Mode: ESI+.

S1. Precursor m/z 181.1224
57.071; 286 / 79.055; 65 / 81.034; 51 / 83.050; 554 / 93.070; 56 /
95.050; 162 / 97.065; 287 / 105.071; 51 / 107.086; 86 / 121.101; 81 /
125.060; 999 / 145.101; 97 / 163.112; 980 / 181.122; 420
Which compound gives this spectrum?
The ion is C11H17O2+. Confidence 1.00. Collision energy 27.5.
Peak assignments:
181.122 C11H17O2+ (precursor)
163.112 C11H15O+
145.101 C11H13+
125.060 C7H9O2+
121.101 C9H13+
107.086 C8H11+
105.071 C8H9+
97.065 C6H9O+
95.050 C6H7O+
93.070 C7H9+
83.050 C5H7O+
81.034 C5H5O+
79.055 C6H7+
57.071 C4H9+

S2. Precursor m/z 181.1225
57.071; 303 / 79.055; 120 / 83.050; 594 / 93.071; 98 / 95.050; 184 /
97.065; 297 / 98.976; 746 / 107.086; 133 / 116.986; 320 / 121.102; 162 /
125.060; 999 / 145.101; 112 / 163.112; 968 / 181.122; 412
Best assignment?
Likely formula C11H16O2 ([M+H]+, ion C11H17O2+). Confidence 0.96. Collision energy 27.5.
Peak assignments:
181.122 C11H17O2+ (precursor)
163.112 C11H15O+
145.101 C11H13+
125.060 C7H9O2+
121.102 C9H13+
107.086 C8H11+
97.065 C6H9O+
95.050 C6H7O+
93.071 C7H9+
83.050 C5H7O+
79.055 C6H7+
57.071 C4H9+

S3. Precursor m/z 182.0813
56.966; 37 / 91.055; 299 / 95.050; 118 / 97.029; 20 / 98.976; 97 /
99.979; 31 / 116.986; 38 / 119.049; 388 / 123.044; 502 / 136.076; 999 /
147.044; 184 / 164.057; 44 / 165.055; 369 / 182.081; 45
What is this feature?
Level 2: Tyrosine | C9H11NO3 | [M+H]+ | NC(Cc1ccc(O)cc1)C(=O)O. Class: Carboxylic acids and derivatives. Collision energy 27.5.
Peak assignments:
182.081 C9H12NO3+ (precursor)
165.055 C9H9O3+
147.044 C9H7O2+
136.076 C8H10NO+
123.044 C7H7O2+
119.049 C8H7O+
95.050 C6H7O+
91.055 C7H7+

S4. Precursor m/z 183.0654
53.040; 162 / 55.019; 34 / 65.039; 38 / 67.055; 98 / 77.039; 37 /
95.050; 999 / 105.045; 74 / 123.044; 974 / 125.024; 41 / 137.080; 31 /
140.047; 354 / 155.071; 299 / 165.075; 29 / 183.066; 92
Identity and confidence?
[M+H]+, C9H10O4, COc1cc(C=O)cc(OC)c1O, Syringaldehyde [level 2]. Class: Benzenoids / Phenols. Collision energy 27.5.
Peak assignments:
183.066 C9H11O4+ (precursor)
155.071 C8H11O3+
140.047 C7H8O3+•
125.024 C6H5O3+
123.044 C7H7O2+
95.050 C6H7O+
77.039 C6H5+ phenyl
67.055 C5H7+
65.039 C5H5+
55.019 C3H3O+
53.040 C4H5+

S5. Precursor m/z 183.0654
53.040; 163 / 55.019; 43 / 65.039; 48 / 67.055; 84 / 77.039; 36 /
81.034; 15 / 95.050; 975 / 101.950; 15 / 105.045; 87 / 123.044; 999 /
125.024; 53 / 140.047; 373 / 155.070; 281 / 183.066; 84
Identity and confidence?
C9H10O4, seen as [M+H]+. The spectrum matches Syringaldehyde, c1(OC)cc(C=O)cc(OC)c1O (MSI level 2). Collision energy 27.5.
Peak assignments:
183.066 C9H11O4+ (precursor)
155.070 C8H11O3+
140.047 C7H8O3+•
125.024 C6H5O3+
123.044 C7H7O2+
95.050 C6H7O+
81.034 C5H5O+
77.039 C6H5+ phenyl
67.055 C5H7+
65.039 C5H5+
55.019 C3H3O+
53.040 C4H5+

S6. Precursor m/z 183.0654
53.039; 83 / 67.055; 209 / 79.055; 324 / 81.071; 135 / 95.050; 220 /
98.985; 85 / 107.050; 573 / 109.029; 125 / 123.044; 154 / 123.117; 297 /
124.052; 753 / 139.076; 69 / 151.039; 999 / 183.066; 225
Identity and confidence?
Likely formula C9H10O4 ([M+H]+, ion C9H11O4+). Confidence 0.95. Collision energy 27.5.
Peak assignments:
183.066 C9H11O4+ (precursor)
151.039 C8H7O3+
139.076 C8H11O2+
124.052 C7H8O2+•
123.044 C7H7O2+
109.029 C6H5O2+
107.050 C7H7O+
95.050 C6H7O+
81.071 C6H9+
79.055 C6H7+
67.055 C5H7+
53.039 C4H5+

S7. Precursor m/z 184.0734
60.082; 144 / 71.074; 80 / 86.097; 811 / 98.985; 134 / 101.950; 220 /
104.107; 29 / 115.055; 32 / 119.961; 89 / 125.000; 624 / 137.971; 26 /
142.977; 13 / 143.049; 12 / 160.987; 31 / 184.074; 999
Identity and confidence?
[M]+, C5H15NO4P, C[N+](C)(C)CCOP(=O)(O)O, Phosphocholine [level 2]. Class: Organic nitrogen compounds > Organonitrogen compounds. Collision energy 27.5.
Peak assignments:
184.074 C5H15NO4P+ (precursor)
125.000 C2H6O4P+
104.107 C5H14NO+ choline
98.985 H4O4P+
86.097 C5H12N+
60.082 C3H10N+ protonated trimethylamine

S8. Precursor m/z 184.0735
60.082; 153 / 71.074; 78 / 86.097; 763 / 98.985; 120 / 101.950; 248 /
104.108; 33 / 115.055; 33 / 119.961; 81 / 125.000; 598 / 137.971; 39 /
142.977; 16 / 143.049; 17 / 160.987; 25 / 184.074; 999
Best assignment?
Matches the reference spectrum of Phosphocholine. Formula C5H15NO4P, ion [M]+, structure C[N+](C)(C)CCOP(=O)(O)O. Belongs to Organic nitrogen compounds > Organonitrogen compounds. Collision energy 27.5.
Peak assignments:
184.074 C5H15NO4P+ (precursor)
125.000 C2H6O4P+
104.108 C5H14NO+ choline
98.985 H4O4P+
86.097 C5H12N+
60.082 C3H10N+ protonated trimethylamine

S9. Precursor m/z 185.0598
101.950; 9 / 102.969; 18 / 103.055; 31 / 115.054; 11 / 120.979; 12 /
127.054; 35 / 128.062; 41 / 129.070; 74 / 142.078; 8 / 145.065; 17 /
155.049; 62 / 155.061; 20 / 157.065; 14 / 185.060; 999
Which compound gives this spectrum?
The ion is C12H9O2+. Confidence 1.00. Collision energy 27.5.
Peak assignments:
185.060 C12H9O2+ (precursor)
157.065 C11H9O+
155.049 C11H7O+
129.070 C10H9+
128.062 C10H8+•
127.054 C10H7+
115.054 C9H7+
103.055 C8H7+

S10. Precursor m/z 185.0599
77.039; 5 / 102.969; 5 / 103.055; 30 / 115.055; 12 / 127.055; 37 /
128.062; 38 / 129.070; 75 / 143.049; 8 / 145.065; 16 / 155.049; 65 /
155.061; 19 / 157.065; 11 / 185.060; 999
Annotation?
The ion is C12H9O2+. Confidence 0.99. Collision energy 27.5.
Peak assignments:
185.060 C12H9O2+ (precursor)
157.065 C11H9O+
155.049 C11H7O+
143.049 C10H7O+
129.070 C10H9+
128.062 C10H8+•
127.055 C10H7+
115.055 C9H7+
103.055 C8H7+
77.039 C6H5+

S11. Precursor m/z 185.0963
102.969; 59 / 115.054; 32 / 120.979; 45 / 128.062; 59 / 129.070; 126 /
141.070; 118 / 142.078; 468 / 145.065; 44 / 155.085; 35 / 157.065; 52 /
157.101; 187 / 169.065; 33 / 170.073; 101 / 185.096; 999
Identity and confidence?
The ion is C13H13O+. Confidence 1.00. Collision energy 27.5.
Peak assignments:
185.096 C13H13O+ (precursor)
170.073 C12H10O+•
169.065 C12H9O+
157.101 C12H13+
157.065 C11H9O+
155.085 C12H11+
145.065 C10H9O+
142.078 C11H10+•
141.070 C11H9+
129.070 C10H9+
128.062 C10H8+•
115.054 C9H7+

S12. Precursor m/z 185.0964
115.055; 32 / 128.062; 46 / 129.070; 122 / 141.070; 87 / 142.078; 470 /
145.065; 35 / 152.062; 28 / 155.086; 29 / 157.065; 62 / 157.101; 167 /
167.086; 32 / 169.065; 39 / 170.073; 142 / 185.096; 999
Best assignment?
The ion is C13H13O+. Confidence 1.00. Collision energy 27.5.
Peak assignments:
185.096 C13H13O+ (precursor)
170.073 C12H10O+•
169.065 C12H9O+
167.086 C13H11+
157.101 C12H13+
157.065 C11H9O+
155.086 C12H11+
145.065 C10H9O+
142.078 C11H10+•
141.070 C11H9+
129.070 C10H9+
115.055 C9H7+

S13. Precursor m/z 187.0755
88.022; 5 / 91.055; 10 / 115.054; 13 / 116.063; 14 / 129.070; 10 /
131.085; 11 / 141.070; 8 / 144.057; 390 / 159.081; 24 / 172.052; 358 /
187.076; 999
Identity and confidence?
The ion is C12H11O2+. Confidence 1.00. Collision energy 27.5.
Peak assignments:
187.076 C12H11O2+ (precursor)
172.052 C11H8O2+•
159.081 C11H11O+
144.057 C10H8O+•

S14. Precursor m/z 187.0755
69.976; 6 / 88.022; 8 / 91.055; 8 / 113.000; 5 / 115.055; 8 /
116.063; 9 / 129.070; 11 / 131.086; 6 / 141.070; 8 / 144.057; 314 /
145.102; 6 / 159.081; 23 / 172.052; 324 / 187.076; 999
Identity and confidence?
The ion is C12H11O2+. Confidence 1.00. Collision energy 27.5.
Peak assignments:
187.076 C12H11O2+ (precursor)
172.052 C11H8O2+•
159.081 C11H11O+
144.057 C10H8O+•

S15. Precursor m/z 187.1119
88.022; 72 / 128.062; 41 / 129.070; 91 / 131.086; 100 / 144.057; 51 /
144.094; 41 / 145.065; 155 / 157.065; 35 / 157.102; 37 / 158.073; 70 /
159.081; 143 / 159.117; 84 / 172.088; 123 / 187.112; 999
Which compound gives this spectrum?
The ion is C13H15O+. Confidence 0.99. Collision energy 27.5.
Peak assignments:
187.112 C13H15O+ (precursor)
172.088 C12H12O+•
159.117 C12H15+
159.081 C11H11O+
158.073 C11H10O+•
157.102 C12H13+
157.065 C11H9O+
145.065 C10H9O+
144.094 C11H12+•
144.057 C10H8O+•
131.086 C10H11+
129.070 C10H9+
128.062 C10H8+•

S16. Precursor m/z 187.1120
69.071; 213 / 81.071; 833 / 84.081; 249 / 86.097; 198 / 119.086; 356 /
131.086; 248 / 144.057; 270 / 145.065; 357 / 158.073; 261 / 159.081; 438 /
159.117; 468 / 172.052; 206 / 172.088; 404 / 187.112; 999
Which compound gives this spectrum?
The ion is best explained as C13H15O+. Collision energy 27.5.
Peak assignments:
187.112 C13H15O+ (precursor)
172.088 C12H12O+•
159.117 C12H15+
159.081 C11H11O+
158.073 C11H10O+•
145.065 C10H9O+
144.057 C10H8O+•
131.086 C10H11+
119.086 C9H11+
81.071 C6H9+
69.071 C5H9+

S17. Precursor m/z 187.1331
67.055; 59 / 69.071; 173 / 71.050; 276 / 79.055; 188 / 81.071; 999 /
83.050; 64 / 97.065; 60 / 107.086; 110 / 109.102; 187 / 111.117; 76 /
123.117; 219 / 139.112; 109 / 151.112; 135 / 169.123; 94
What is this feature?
The ion is C10H19O3+. Confidence 1.00. Collision energy 27.5.
Peak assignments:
169.123 C10H17O2+
151.112 C10H15O+
139.112 C9H15O+
123.117 C9H15+
111.117 C8H15+
109.102 C8H13+
107.086 C8H11+
97.065 C6H9O+
83.050 C5H7O+
81.071 C6H9+
79.055 C6H7+
71.050 C4H7O+
69.071 C5H9+
67.055 C5H7+

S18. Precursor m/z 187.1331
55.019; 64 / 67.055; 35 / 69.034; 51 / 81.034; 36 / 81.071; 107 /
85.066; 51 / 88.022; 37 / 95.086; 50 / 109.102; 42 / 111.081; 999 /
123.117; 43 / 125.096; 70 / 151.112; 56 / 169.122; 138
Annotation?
Likely formula C10H18O3 ([M+H]+, ion C10H19O3+). Confidence 0.77. Collision energy 27.5.
Peak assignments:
169.122 C10H17O2+
151.112 C10H15O+
125.096 C8H13O+
123.117 C9H15+
111.081 C7H11O+
109.102 C8H13+
95.086 C7H11+
85.066 C5H9O+
81.071 C6H9+
69.034 C4H5O+
55.019 C3H3O+

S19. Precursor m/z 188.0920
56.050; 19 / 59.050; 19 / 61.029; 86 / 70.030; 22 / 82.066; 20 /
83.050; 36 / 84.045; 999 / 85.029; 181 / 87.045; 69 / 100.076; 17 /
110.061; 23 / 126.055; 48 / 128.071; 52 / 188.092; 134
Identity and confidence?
The ion is C8H14NO4+. Likely class: Organooxygen compounds. Confidence 1.00. Collision energy 27.5.
Peak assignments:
188.092 C8H14NO4+ (precursor)
128.071 C6H10NO2+
126.055 C6H8NO2+
87.045 C4H7O2+
85.029 C4H5O2+
84.045 C4H6NO+
61.029 C2H5O2+

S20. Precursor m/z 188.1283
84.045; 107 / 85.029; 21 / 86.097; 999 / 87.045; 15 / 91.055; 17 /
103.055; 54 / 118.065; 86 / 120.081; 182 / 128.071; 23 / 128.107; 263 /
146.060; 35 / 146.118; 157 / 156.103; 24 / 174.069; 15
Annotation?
Likely formula C9H17NO3 ([M+H]+, ion C9H18NO3+). Likely class: Carboxylic acids and derivatives. Confidence 0.90. Collision energy 27.5.
Peak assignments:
146.118 C7H16NO2+
128.107 C7H14NO+
120.081 C8H10N+
118.065 C8H8N+
103.055 C8H7+
86.097 C5H12N+
84.045 C4H6NO+

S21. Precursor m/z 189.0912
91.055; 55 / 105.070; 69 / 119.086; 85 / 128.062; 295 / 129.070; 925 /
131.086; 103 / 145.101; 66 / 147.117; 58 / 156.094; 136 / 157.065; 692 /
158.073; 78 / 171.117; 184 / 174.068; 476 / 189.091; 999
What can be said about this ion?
The ion is C12H13O2+. Confidence 1.00. Collision energy 27.5.
Peak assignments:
189.091 C12H13O2+ (precursor)
174.068 C11H10O2+•
157.065 C11H9O+
145.101 C11H13+
131.086 C10H11+
129.070 C10H9+
128.062 C10H8+•
119.086 C9H11+
105.070 C8H9+
91.055 C7H7+

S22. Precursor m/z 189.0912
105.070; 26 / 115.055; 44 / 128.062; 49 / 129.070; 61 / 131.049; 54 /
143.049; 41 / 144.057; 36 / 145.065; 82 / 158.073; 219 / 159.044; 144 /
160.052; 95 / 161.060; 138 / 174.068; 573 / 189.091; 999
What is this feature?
The ion is C12H13O2+. Confidence 1.00. Collision energy 27.5.
Structure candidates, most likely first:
1,4-dimethoxynaphthalene, COc1ccc(OC)c2ccccc12 as [M+H]+: 4%
7,8-dimethoxy-1,2-dihydronaphthalen-2-ol, COc1ccc2c(c1OC)CC(O)C=C2 as [M+H-H2O]+: 3%
1,5-dimethoxynaphthalene, COc1cccc2c(OC)cccc12 as [M+H]+: 3%
something else: 90%
Peak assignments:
189.091 C12H13O2+ (precursor)
174.068 C11H10O2+•
161.060 C10H9O2+
160.052 C10H8O2+•
159.044 C10H7O2+
158.073 C11H10O+•
145.065 C10H9O+
143.049 C10H7O+
131.049 C9H7O+
129.070 C10H9+
115.055 C9H7+
105.070 C8H9+

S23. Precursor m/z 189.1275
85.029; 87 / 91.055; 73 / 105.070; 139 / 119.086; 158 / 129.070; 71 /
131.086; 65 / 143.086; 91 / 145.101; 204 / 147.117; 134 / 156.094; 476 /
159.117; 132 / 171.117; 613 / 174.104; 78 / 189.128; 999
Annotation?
The ion is C13H17O+. Confidence 1.00. Collision energy 27.5.
Peak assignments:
189.128 C13H17O+ (precursor)
174.104 C12H14O+•
171.117 C13H15+
159.117 C12H15+
156.094 C12H12+•
147.117 C11H15+
145.101 C11H13+
143.086 C11H11+
131.086 C10H11+
129.070 C10H9+
119.086 C9H11+
105.070 C8H9+
91.055 C7H7+

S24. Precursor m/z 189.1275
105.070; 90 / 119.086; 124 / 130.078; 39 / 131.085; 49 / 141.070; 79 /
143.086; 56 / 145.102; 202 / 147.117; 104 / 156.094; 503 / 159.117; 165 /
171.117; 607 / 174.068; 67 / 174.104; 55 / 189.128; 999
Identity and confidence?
The ion is C13H17O+. Confidence 1.00. Collision energy 27.5.
Peak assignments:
189.128 C13H17O+ (precursor)
171.117 C13H15+
159.117 C12H15+
156.094 C12H12+•
147.117 C11H15+
145.102 C11H13+
143.086 C11H11+
141.070 C11H9+
131.085 C10H11+
119.086 C9H11+
105.070 C8H9+

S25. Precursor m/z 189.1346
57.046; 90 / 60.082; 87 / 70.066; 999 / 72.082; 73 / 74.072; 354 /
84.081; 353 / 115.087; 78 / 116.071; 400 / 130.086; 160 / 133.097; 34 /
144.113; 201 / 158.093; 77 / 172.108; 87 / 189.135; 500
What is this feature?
Neutral formula C7H16N4O2 ([M+H]+); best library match Targinine, SMILES CN=C(N)NCCCC(N)C(=O)O. Collision energy 27.5.
Peak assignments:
189.135 C7H17N4O2+ (precursor)
172.108 C7H14N3O2+
158.093 C6H12N3O2+
144.113 C6H14N3O+
133.097 C5H13N2O2+
116.071 C5H10NO2+
115.087 C5H11N2O+
72.082 C4H10N+
70.066 C4H8N+
57.046 C2H5N2+

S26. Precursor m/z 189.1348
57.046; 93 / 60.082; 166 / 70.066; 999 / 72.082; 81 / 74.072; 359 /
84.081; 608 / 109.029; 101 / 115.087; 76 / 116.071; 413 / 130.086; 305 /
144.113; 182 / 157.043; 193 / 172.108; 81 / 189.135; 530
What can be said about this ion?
The ion is C7H17N4O2+. Likely class: Carboxylic acids and derivatives. Confidence 1.00. Collision energy 27.5.
Peak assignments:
189.135 C7H17N4O2+ (precursor)
172.108 C7H14N3O2+
144.113 C6H14N3O+
130.086 C6H12NO2+
116.071 C5H10NO2+
115.087 C5H11N2O+
84.081 C5H10N+
72.082 C4H10N+
70.066 C4H8N+
60.082 C3H10N+
57.046 C2H5N2+

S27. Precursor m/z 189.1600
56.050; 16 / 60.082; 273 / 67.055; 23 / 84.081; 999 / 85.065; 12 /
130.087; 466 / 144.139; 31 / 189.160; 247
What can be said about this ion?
The ion is C9H21N2O2+. Likely class: Carboxylic acids and derivatives. Confidence 1.00. Collision energy 27.5.
Peak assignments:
189.160 C9H21N2O2+ (precursor)
130.087 C6H12NO2+
84.081 C5H10N+
60.082 C3H10N+

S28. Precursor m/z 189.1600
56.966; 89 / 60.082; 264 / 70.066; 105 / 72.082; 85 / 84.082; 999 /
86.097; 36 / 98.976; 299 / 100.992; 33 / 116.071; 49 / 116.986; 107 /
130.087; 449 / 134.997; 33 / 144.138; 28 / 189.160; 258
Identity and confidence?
The ion is C9H21N2O2+. Likely class: Carboxylic acids and derivatives. Confidence 1.00. Collision energy 27.5.
Peak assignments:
189.160 C9H21N2O2+ (precursor)
130.087 C6H12NO2+
116.071 C5H10NO2+
84.082 C5H10N+
72.082 C4H10N+
70.066 C4H8N+
60.082 C3H10N+

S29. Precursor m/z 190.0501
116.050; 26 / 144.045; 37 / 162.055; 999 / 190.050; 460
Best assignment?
Likely formula C10H7NO3 ([M+H]+, ion C10H8NO3+). Likely class: Quinolines and derivatives. Confidence 1.00. Collision energy 27.5.
Structure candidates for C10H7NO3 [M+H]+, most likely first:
Kynurenic acid, O=C(O)c1cc(=O)c2ccccc2[nH]1: 30%
8-hydroxy-2-quinolinecarboxylic acid, O=C(O)c1ccc2cccc(O)c2n1: 6%
something else: 64%
Peak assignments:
190.050 C10H8NO3+ (precursor)
162.055 C9H8NO2+

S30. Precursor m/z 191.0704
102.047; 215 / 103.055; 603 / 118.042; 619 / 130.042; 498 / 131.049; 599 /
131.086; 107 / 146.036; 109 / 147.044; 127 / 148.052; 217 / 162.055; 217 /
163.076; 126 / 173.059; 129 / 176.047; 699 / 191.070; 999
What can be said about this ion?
The ion is C11H11O3+. Confidence 1.00. Collision energy 27.5.
Peak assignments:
191.070 C11H11O3+ (precursor)
176.047 C10H8O3+•
173.059 C11H9O2+
163.076 C10H11O2+
148.052 C9H8O2+•
147.044 C9H7O2+
146.036 C9H6O2+•
131.049 C9H7O+
130.042 C9H6O+•
118.042 C8H6O+•
103.055 C8H7+
102.047 C8H6+•

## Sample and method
Study organism: Zanthoxylum armatum
Mass spectrometer: Q Exactive
Title: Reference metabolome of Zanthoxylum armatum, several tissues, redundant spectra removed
